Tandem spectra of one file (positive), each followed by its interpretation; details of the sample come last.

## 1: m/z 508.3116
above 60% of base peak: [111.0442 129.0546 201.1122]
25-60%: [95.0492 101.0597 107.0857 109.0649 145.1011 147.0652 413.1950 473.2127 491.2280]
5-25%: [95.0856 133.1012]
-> Likely formula C24H42O10 ([M+NH4]+, ion C24H46NO10+). (p = 0.94). Retention time: 478 s.
Ranked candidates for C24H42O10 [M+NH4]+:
  O=C(CCCCC(=O)OCCCCOC(=O)CCCCC(=O)OCCCCO)OCCCCO 0.16
  not listed 0.84

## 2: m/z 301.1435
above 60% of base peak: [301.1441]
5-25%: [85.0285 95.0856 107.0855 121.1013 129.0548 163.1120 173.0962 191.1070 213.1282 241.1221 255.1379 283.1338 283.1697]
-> The ion is C18H21O4+. (p = 0.95). Retention time: 479 s.

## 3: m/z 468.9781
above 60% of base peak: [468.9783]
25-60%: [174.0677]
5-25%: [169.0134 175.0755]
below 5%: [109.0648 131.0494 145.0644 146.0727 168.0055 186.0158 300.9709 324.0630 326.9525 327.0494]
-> Not annotated. Retention time: 481 s.

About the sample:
Source given for the study: Ocean Environmental Samples
Acquired on: Q Exactive
Method: Q Exactive LC-MS
Title: 220420 PlumesBlooms EnvMetabOrbi
Tags: Ocean
Repository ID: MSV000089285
